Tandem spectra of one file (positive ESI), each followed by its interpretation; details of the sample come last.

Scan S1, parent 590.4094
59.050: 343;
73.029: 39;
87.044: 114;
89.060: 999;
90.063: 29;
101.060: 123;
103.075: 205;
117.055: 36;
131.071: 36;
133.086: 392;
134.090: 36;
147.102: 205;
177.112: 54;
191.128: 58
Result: C27H60NO12+; most likely C27H56O12 as [M+NH4]+. No structure assigned. Estimated probability 0.92. RT = 3.4 min.
Assigned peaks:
- m/z 191.128 C9H19O4+
- m/z 177.112 C8H17O4+
- m/z 147.102 C7H15O3+
- m/z 133.086 C6H13O3+
- m/z 103.075 C5H11O2+
- m/z 101.060 C5H9O2+
- m/z 89.060 C4H9O2+
- m/z 87.044 C4H7O2+
- m/z 59.050 C3H7O+

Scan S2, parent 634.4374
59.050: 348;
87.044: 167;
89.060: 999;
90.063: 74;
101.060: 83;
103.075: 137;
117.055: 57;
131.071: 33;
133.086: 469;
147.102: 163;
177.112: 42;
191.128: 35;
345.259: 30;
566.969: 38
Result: C29H64NO13+; most likely C29H60O13 as [M+NH4]+. No structure assigned. Estimated probability 0.93. RT = 3.4 min.
Assigned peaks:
- m/z 177.112 C8H17O4+
- m/z 147.102 C7H15O3+
- m/z 133.086 C6H13O3+
- m/z 117.055 C5H9O3+
- m/z 103.075 C5H11O2+
- m/z 101.060 C5H9O2+
- m/z 89.060 C4H9O2+
- m/z 87.044 C4H7O2+
- m/z 59.050 C3H7O+

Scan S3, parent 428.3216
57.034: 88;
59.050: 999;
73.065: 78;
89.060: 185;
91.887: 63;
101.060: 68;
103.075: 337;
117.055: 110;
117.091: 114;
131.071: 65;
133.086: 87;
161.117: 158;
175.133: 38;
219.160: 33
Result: C20H46NO8+; most likely C20H42O8 as [M+NH4]+. No structure assigned. Estimated probability 0.93. RT = 3.4 min.
Assigned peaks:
- m/z 161.117 C8H17O3+
- m/z 133.086 C6H13O3+
- m/z 131.071 C6H11O3+
- m/z 117.091 C6H13O2+
- m/z 117.055 C5H9O3+
- m/z 103.075 C5H11O2+
- m/z 101.060 C5H9O2+
- m/z 89.060 C4H9O2+
- m/z 73.065 C4H9O+
- m/z 59.050 C3H7O+
- m/z 57.034 C3H5O+
Chance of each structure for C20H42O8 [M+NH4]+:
- CC(O)COC(C)COC(C)COC(C)COC(C)COC(C)COCCO (in silico), p=0.13
- CC(CO)OCC(C)OCC(C)OCC(C)OCC(C)OCC(C)OCCO (in silico), p=0.04
- not listed, p=0.83

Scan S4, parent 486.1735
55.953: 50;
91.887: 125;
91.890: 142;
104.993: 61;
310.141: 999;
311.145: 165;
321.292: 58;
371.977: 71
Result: C23H29NNaO9+; most likely C23H29NO9 as [M+Na]+. No structure assigned. Another ion of the same compound would help confirm this. Estimated probability 0.92. RT = 3.4 min.
Assigned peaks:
- m/z 310.141 C17H21NNaO3+

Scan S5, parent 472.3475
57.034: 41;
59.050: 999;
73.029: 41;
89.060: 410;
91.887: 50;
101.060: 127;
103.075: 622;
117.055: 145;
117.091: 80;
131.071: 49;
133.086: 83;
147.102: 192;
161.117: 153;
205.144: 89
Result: C22H50NO9+; most likely C22H46O9 as [M+NH4]+. No structure assigned. Estimated probability 0.93. RT = 3.5 min.
Assigned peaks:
- m/z 205.144 C10H21O4+
- m/z 161.117 C8H17O3+
- m/z 147.102 C7H15O3+
- m/z 133.086 C6H13O3+
- m/z 131.071 C6H11O3+
- m/z 117.091 C6H13O2+
- m/z 117.055 C5H9O3+
- m/z 103.075 C5H11O2+
- m/z 101.060 C5H9O2+
- m/z 89.060 C4H9O2+
- m/z 73.029 C3H5O2+
- m/z 59.050 C3H7O+
- m/z 57.034 C3H5O+

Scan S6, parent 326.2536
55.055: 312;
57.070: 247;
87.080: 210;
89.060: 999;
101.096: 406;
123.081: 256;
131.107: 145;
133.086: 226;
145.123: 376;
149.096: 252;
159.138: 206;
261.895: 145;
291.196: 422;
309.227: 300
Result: C15H36NO6+; most likely C15H32O6 as [M+NH4]+. No structure assigned. Estimated probability 0.97. RT = 3.5 min.
Assigned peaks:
- m/z 309.227 C15H33O6+ loss of NH3
- m/z 159.138 C9H19O2+
- m/z 149.096 C10H13O+
- m/z 145.123 C8H17O2+
- m/z 133.086 C6H13O3+
- m/z 131.107 C7H15O2+
- m/z 123.081 C8H11O+
- m/z 101.096 C6H13O+
- m/z 89.060 C4H9O2+
- m/z 87.080 C5H11O+
- m/z 57.070 C4H9+
- m/z 55.055 C4H7+
Chance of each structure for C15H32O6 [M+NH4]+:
- CCCCOCCOCCCOCCOCCOCCO (in silico), p=0.12
- not listed, p=0.88

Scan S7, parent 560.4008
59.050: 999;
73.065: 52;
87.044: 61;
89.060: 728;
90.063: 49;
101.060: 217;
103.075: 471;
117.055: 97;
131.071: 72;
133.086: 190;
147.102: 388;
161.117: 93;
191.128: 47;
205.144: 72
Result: C26H58NO11+; most likely C26H54O11 as [M+NH4]+. No structure assigned. Estimated probability 0.94. RT = 3.5 min.
Assigned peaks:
- m/z 205.144 C10H21O4+
- m/z 191.128 C9H19O4+
- m/z 161.117 C8H17O3+
- m/z 147.102 C7H15O3+
- m/z 133.086 C6H13O3+
- m/z 131.071 C6H11O3+
- m/z 117.055 C5H9O3+
- m/z 103.075 C5H11O2+
- m/z 101.060 C5H9O2+
- m/z 89.060 C4H9O2+
- m/z 87.044 C4H7O2+
- m/z 73.065 C4H9O+
- m/z 59.050 C3H7O+

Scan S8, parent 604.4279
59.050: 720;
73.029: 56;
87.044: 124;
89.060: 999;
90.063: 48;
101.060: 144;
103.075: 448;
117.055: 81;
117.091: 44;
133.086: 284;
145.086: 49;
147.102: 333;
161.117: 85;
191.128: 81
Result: C28H62NO12+; most likely C28H58O12 as [M+NH4]+. No structure assigned. Estimated probability 0.94. RT = 3.5 min.
Assigned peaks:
- m/z 191.128 C9H19O4+
- m/z 161.117 C8H17O3+
- m/z 147.102 C7H15O3+
- m/z 145.086 C7H13O3+
- m/z 133.086 C6H13O3+
- m/z 117.091 C6H13O2+
- m/z 117.055 C5H9O3+
- m/z 103.075 C5H11O2+
- m/z 101.060 C5H9O2+
- m/z 89.060 C4H9O2+
- m/z 87.044 C4H7O2+
- m/z 73.029 C3H5O2+
- m/z 59.050 C3H7O+

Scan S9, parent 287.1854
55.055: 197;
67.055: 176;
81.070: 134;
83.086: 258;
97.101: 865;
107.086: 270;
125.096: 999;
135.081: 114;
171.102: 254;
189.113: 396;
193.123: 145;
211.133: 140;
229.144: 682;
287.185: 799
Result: Ion formula probably C15H27O5+. Estimated probability 0.54. RT = 3.6 min.
Assigned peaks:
- m/z 287.185 C15H27O5+ precursor
- m/z 229.144 C12H21O4+ loss of C3H6O
- m/z 211.133 C12H19O3+ loss of C3H8O2
- m/z 193.123 C12H17O2+ loss of C3H10O3
- m/z 189.113 C9H17O4+ loss of C6H10O
- m/z 171.102 C9H15O3+
- m/z 135.081 C9H11O+
- m/z 125.096 C8H13O+
- m/z 107.086 C8H11+
- m/z 97.101 C7H13+
- m/z 83.086 C6H11+
- m/z 81.070 C6H9+
- m/z 67.055 C5H7+
- m/z 55.055 C4H7+

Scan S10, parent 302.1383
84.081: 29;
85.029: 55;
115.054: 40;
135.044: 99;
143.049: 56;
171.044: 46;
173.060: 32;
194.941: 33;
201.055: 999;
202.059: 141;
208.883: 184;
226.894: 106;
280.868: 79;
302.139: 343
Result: The ion is C17H20NO4+. Likely class: Benzodioxoles. Estimated probability 1.00. RT = 3.6 min.
Assigned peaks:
- m/z 302.139 C17H20NO4+ precursor
- m/z 201.055 C12H9O3+
- m/z 171.044 C11H7O2+
- m/z 143.049 C10H7O+
- m/z 135.044 C8H7O2+
- m/z 115.054 C9H7+
- m/z 85.029 C4H5O2+

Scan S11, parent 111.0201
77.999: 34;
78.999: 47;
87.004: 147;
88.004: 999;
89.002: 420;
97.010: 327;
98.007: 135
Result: Unknown. RT = 3.8 min

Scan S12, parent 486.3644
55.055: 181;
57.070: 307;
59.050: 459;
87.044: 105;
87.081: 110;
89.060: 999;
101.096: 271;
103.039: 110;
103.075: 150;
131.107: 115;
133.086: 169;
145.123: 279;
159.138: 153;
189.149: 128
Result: C23H52NO9+; most likely C23H48O9 as [M+NH4]+. No structure assigned. Estimated probability 0.97. RT = 4.1 min.
Assigned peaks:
- m/z 189.149 C10H21O3+
- m/z 159.138 C9H19O2+
- m/z 145.123 C8H17O2+
- m/z 133.086 C6H13O3+
- m/z 131.107 C7H15O2+
- m/z 103.075 C5H11O2+
- m/z 103.039 C4H7O3+
- m/z 101.096 C6H13O+
- m/z 89.060 C4H9O2+
- m/z 87.081 C5H11O+
- m/z 87.044 C4H7O2+
- m/z 59.050 C3H7O+
- m/z 57.070 C4H9+
- m/z 55.055 C4H7+

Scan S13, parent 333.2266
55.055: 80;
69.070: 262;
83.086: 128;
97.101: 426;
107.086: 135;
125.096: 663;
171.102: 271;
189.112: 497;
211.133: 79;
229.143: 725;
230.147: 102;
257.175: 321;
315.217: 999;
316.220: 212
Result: C17H33O6+; most likely C17H32O6 as [M+H]+. No structure assigned. Likely class: Fatty Acyls. Estimated probability 0.99. RT = 4.1 min.
Assigned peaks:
- m/z 315.217 C17H31O5+ loss of H2O
- m/z 257.175 C14H25O4+ loss of C3H8O2
- m/z 229.143 C12H21O4+
- m/z 189.112 C9H17O4+
- m/z 171.102 C9H15O3+
- m/z 125.096 C8H13O+
- m/z 107.086 C8H11+
- m/z 97.101 C7H13+
- m/z 83.086 C6H11+
- m/z 69.070 C5H9+
- m/z 55.055 C4H7+

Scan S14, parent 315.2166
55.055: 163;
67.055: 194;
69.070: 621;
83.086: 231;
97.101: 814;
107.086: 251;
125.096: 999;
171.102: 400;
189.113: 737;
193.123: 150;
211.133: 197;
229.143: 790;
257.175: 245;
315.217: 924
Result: Ion formula probably C17H31O5+. Estimated probability 0.59. RT = 4.1 min.
Assigned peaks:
- m/z 315.217 C17H31O5+ precursor
- m/z 257.175 C14H25O4+ loss of C3H6O
- m/z 229.143 C12H21O4+ loss of C5H10O
- m/z 211.133 C12H19O3+
- m/z 189.113 C9H17O4+
- m/z 171.102 C9H15O3+
- m/z 125.096 C8H13O+
- m/z 107.086 C8H11+
- m/z 97.101 C7H13+
- m/z 83.086 C6H11+
- m/z 69.070 C5H9+
- m/z 67.055 C5H7+
- m/z 55.055 C4H7+

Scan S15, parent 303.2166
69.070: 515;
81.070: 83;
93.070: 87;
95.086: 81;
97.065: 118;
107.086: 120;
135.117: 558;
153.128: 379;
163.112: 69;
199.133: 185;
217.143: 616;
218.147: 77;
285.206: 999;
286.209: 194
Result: C16H31O5+; most likely C16H30O5 as [M+H]+. No structure assigned. Estimated probability 0.99. RT = 4.4 min.
Assigned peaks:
- m/z 285.206 C16H29O4+ loss of H2O
- m/z 217.143 C11H21O4+ loss of C5H10O
- m/z 199.133 C11H19O3+
- m/z 163.112 C11H15O+
- m/z 153.128 C10H17O+
- m/z 135.117 C10H15+
- m/z 107.086 C8H11+
- m/z 97.065 C6H9O+
- m/z 95.086 C7H11+
- m/z 93.070 C7H9+
- m/z 81.070 C6H9+
- m/z 69.070 C5H9+
Chance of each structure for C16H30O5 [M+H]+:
- CC(C)(CO)COC(=O)CCCCCCCCCC(=O)O (in silico), p=0.18
- not listed, p=0.82

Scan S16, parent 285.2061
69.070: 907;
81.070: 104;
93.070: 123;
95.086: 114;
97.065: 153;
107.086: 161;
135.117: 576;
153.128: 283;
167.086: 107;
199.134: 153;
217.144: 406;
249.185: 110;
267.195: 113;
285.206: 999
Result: The ion is C16H29O4+. Estimated probability 0.99. RT = 4.4 min.
Assigned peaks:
- m/z 285.206 C16H29O4+ precursor
- m/z 267.195 C16H27O3+ loss of H2O
- m/z 249.185 C16H25O2+ loss of 2 H2O
- m/z 217.144 C11H21O4+ loss of C5H8
- m/z 199.134 C11H19O3+ loss of C5H10O
- m/z 153.128 C10H17O+
- m/z 135.117 C10H15+
- m/z 107.086 C8H11+
- m/z 97.065 C6H9O+
- m/z 95.086 C7H11+
- m/z 93.070 C7H9+
- m/z 81.070 C6H9+
- m/z 69.070 C5H9+

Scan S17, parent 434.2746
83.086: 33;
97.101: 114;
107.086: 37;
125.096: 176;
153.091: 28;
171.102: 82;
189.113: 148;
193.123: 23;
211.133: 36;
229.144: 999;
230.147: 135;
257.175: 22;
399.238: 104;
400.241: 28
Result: C21H40NO8+; most likely C21H36O8 as [M+NH4]+. No structure assigned. Estimated probability 0.99. RT = 4.6 min.
Assigned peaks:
- m/z 399.238 C21H35O7+ loss of H2O + NH3
- m/z 229.144 C12H21O4+
- m/z 189.113 C9H17O4+
- m/z 171.102 C9H15O3+
- m/z 125.096 C8H13O+
- m/z 97.101 C7H13+
Chance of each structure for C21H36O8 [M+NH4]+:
- 9-[2-(8-carboxyoctanoyloxy)propoxy]-9-oxononanoic acid, CC(COC(=O)CCCCCCCC(=O)O)OC(=O)CCCCCCCC(=O)O, p=0.49
- O=C(O)CCCCCCCC(=O)OCCCOC(=O)CCCCCCCC(=O)O (in silico), p=0.05
- not listed, p=0.46

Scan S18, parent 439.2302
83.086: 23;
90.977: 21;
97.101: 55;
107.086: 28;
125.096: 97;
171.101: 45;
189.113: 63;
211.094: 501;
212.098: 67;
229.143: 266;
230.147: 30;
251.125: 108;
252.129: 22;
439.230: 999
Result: C21H36NaO8+; most likely C21H36O8 as [M+Na]+. No structure assigned. Estimated probability 0.98. RT = 4.6 min.
Assigned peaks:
- m/z 439.230 C21H36NaO8+ precursor
- m/z 251.125 C12H20NaO4+
- m/z 229.143 C12H21O4+
- m/z 211.094 C9H16NaO4+
- m/z 189.113 C9H17O4+
- m/z 171.101 C9H15O3+
- m/z 125.096 C8H13O+
- m/z 107.086 C8H11+
- m/z 97.101 C7H13+
- m/z 83.086 C6H11+
Chance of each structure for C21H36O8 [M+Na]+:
- 9-[2-(8-carboxyoctanoyloxy)propoxy]-9-oxononanoic acid, CC(COC(=O)CCCCCCCC(=O)O)OC(=O)CCCCCCCC(=O)O, p=0.50
- O=C(O)CCCCCCCC(=O)OCCCOC(=O)CCCCCCCC(=O)O (in silico), p=0.03
- not listed, p=0.47

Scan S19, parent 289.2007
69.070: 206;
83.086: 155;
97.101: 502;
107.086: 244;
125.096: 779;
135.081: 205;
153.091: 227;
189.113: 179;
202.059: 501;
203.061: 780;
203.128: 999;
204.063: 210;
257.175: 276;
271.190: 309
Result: C15H29O5+; most likely C15H28O5 as [M+H]+. No structure assigned. Likely class: Fatty Acyls. Estimated probability 0.96. RT = 4.6 min.
Assigned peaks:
- m/z 271.190 C15H27O4+ loss of H2O
- m/z 257.175 C14H25O4+ loss of CH4O
- m/z 203.128 C10H19O4+ loss of C5H10O
- m/z 189.113 C9H17O4+
- m/z 153.091 C9H13O2+
- m/z 135.081 C9H11O+
- m/z 125.096 C8H13O+
- m/z 107.086 C8H11+
- m/z 97.101 C7H13+
- m/z 83.086 C6H11+
- m/z 69.070 C5H9+
Chance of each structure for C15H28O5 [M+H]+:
- COC(=O)CCCCCCCC(=O)OCC(C)(C)CO (in silico), p=0.11
- not listed, p=0.89

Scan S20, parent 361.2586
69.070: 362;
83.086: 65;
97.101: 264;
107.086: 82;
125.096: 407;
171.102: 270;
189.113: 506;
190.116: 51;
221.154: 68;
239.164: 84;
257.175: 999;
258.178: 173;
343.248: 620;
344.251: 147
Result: C19H37O6+; most likely C19H36O6 as [M+H]+. No structure assigned. Estimated probability 0.99. RT = 4.6 min.
Assigned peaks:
- m/z 343.248 C19H35O5+ loss of H2O
- m/z 257.175 C14H25O4+
- m/z 189.113 C9H17O4+
- m/z 171.102 C9H15O3+
- m/z 125.096 C8H13O+
- m/z 107.086 C8H11+
- m/z 97.101 C7H13+
- m/z 83.086 C6H11+
- m/z 69.070 C5H9+
Chance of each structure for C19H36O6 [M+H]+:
- CC(C)(CO)COC(=O)CCCCCCCC(=O)OCC(C)(C)CO (in silico), p=0.08
- bis(5-hydroxypentyl) nonanedioate, O=C(CCCCCCCC(=O)OCCCCCO)OCCCCCO, p=0.07
- not listed, p=0.85

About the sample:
Organism or sample type: Homo sapiens
Acquired on: Q Exactive
Study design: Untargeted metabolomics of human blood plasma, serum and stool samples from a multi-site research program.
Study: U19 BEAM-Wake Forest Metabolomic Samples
Keywords: Serum, Plasma, Fecal
Accession: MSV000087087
